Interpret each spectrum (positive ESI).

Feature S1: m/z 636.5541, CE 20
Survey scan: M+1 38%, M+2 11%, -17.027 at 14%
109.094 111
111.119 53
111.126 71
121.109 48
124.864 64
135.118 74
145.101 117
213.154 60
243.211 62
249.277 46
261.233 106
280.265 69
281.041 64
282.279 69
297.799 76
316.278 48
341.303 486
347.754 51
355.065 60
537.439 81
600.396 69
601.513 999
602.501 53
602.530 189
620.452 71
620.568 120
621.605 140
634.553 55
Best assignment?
[M+NH4]+ of DG 18:0_18:3, C39H70O5 (rule-based lipid annotation). Observed at 5.4 min.

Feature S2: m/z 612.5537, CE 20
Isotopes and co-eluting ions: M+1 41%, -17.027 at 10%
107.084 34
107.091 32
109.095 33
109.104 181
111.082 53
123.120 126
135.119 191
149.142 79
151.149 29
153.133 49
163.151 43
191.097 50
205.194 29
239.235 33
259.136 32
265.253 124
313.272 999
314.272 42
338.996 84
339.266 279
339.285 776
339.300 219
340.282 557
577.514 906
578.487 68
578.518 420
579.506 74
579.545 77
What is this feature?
Ion formula C37H74NO5+; adduct and structure open. Class: Glycerolipids. Observed at 5.4 min.

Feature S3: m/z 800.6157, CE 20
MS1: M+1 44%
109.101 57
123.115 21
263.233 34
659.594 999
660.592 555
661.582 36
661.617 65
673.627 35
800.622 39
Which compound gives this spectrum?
Fragments are those of a phosphatidylethanolamine. Mass fits PE 40:2, C45H86NO8P, as [M+H]+. Observed at 5.5 min.

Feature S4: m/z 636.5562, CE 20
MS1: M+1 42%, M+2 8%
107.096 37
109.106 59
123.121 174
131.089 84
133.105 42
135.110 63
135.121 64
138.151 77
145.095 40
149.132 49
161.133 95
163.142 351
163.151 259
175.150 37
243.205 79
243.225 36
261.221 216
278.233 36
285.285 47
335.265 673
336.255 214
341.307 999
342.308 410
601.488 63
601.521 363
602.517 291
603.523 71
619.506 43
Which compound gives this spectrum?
Ion formula C39H74NO5+; adduct and structure open. Class: Glycerolipids. Observed at 5.3 min.

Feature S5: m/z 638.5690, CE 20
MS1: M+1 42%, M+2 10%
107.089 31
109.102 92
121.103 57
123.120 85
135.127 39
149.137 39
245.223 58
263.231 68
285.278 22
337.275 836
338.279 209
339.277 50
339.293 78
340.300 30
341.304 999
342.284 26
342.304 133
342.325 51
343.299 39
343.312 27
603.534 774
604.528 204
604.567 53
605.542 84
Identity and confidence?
Ion formula C39H76NO5+; adduct and structure open. Class: Glycerolipids. Observed at 5.6 min.

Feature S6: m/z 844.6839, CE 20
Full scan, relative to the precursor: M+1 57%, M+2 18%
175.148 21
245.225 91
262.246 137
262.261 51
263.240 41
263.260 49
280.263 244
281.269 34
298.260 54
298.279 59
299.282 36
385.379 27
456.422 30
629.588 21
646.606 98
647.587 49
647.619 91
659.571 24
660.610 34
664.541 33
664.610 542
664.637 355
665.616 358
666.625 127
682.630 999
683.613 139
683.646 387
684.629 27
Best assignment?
Ion C48H94NO10+, likely [M+H]+ of C48H93NO10; structure open. Observed at 5.3 min.

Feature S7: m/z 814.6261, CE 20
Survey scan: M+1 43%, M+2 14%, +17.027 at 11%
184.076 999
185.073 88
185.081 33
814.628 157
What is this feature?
[M+H]+ of PC 38:2, C46H88NO8P (rule-based lipid annotation). Observed at 5.2 min.

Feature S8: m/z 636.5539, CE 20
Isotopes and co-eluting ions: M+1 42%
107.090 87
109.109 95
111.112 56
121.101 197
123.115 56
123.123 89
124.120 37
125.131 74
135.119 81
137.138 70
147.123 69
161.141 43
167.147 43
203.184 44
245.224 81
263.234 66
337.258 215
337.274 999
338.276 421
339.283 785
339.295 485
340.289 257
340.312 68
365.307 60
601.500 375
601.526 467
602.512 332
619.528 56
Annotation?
Ion formula C39H74NO5+; adduct and structure open. Observed at 5.2 min.

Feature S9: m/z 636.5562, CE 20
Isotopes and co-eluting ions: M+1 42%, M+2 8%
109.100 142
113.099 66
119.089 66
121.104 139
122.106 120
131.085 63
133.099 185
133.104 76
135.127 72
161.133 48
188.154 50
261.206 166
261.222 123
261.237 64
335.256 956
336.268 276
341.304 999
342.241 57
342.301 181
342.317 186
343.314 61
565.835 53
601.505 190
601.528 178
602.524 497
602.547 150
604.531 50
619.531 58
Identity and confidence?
Ion formula C39H74NO5+; adduct and structure open. Class: Glycerolipids. Observed at 5.3 min.

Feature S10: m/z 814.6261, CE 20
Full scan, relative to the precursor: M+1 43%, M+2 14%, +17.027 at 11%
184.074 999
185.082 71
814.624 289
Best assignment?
Fragments are those of a phosphatidylcholine. Mass fits PC 38:2, C46H88NO8P, as [M+H]+. Observed at 5.2 min.

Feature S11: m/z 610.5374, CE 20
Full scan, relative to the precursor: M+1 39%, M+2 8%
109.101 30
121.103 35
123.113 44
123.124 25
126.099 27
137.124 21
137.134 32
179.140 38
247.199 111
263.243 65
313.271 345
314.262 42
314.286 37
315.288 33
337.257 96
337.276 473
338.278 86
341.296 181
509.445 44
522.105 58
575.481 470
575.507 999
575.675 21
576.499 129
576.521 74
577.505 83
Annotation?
Fragments are those of a diacylglycerol. Mass fits DG 16:0_18:2, C37H68O5, as [M+NH4]+. Chain lengths come from the fragments; sn-positions and double-bond positions are open. Observed at 5.2 min.

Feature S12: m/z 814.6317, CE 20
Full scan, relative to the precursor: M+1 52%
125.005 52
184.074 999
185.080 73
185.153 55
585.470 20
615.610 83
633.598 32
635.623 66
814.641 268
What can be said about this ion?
Lipid: PC 38:2 (C46H88NO8P, [M+H]+). Observed at 5.2 min.

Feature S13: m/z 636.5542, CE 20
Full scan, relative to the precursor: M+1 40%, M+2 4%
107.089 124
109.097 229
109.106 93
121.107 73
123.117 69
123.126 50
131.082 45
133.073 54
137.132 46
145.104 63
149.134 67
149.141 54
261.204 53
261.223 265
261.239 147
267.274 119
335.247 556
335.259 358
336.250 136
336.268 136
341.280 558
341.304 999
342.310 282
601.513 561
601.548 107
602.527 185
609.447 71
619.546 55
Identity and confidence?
Ion formula C39H74NO5+; adduct and structure open. Observed at 5.3 min.

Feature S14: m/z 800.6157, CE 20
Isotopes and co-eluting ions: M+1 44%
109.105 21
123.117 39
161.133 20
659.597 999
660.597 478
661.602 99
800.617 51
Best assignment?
Lipid: PE 40:2 (C45H86NO8P, [M+H]+). Observed at 5.5 min.

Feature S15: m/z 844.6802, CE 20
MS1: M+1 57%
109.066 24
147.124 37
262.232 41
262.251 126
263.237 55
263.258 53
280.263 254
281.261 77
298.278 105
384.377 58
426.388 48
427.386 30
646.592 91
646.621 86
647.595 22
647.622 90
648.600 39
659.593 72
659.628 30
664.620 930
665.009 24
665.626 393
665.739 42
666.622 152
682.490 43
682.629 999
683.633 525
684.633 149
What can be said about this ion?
Ion C48H94NO10+, likely [M+H]+ of C48H93NO10; structure open. Class: Sphingolipids. Observed at 5.4 min.

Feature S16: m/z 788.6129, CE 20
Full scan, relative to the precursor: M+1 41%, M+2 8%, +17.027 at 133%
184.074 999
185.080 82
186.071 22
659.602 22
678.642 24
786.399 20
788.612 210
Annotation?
PC 36:1, C44H86NO8P, [M+H]+; phosphatidylcholine by its class-specific fragments. Observed at 5.2 min.

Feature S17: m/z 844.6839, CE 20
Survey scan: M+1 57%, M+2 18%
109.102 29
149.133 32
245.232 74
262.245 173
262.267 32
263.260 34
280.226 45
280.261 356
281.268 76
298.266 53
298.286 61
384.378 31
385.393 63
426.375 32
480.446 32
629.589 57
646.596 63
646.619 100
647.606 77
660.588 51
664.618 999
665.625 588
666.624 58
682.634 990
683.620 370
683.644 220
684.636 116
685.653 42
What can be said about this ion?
Ion C48H94NO10+, likely [M+H]+ of C48H93NO10; structure open. Class: Sphingolipids. Observed at 5.3 min.

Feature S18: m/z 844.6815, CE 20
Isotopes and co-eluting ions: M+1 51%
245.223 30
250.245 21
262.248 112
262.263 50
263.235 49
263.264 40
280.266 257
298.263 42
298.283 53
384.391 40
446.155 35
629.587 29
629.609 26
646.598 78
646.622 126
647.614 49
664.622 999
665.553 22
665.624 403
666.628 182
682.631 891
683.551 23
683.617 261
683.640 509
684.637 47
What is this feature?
Ion C48H94NO10+, likely [M+H]+ of C48H93NO10; structure open. Class: Sphingolipids. Observed at 5.3 min.

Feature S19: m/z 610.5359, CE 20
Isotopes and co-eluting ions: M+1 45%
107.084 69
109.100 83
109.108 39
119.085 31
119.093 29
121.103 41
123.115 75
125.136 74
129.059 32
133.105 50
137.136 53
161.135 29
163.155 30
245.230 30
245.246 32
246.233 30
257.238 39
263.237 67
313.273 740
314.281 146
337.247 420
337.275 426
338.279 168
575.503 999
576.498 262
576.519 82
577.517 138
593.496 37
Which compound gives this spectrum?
Ion formula C37H72NO5+; adduct and structure open. Class: Glycerolipids. Observed at 5.2 min.

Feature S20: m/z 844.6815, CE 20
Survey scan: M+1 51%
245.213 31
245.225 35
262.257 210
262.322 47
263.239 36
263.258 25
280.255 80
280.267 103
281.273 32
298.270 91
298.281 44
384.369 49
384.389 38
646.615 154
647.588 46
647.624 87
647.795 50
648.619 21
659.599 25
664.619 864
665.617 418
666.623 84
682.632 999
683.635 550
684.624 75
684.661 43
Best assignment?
Ion C48H94NO10+, likely [M+H]+ of C48H93NO10; structure open. Class: Sphingolipids. Observed at 5.3 min.

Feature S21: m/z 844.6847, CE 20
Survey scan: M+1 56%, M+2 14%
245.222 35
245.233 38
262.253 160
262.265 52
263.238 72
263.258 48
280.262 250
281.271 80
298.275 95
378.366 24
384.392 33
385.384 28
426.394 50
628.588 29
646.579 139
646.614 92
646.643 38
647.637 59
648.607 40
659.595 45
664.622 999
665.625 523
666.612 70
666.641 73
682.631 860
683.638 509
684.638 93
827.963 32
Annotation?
Ion C48H94NO10+, likely [M+H]+ of C48H93NO10; structure open. Observed at 5.3 min.

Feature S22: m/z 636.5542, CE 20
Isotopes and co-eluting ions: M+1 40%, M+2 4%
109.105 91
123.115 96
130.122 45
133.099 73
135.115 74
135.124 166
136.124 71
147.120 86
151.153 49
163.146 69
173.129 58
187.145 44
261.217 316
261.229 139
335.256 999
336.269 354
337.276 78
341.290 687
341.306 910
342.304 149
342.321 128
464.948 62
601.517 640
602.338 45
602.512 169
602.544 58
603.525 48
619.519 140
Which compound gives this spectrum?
Ion formula C39H74NO5+; adduct and structure open. Class: Glycerolipids. Observed at 5.3 min.

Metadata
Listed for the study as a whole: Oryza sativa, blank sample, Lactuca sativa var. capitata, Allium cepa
Instrument: Waters Xevo G2 Q-Tof
This injection: organism: Citrullus lanatus subsp. Vulgaris; cultivar: sugar moon; growth med: soil (promix and vermiculite); tissue: leaf, stem
Dataset: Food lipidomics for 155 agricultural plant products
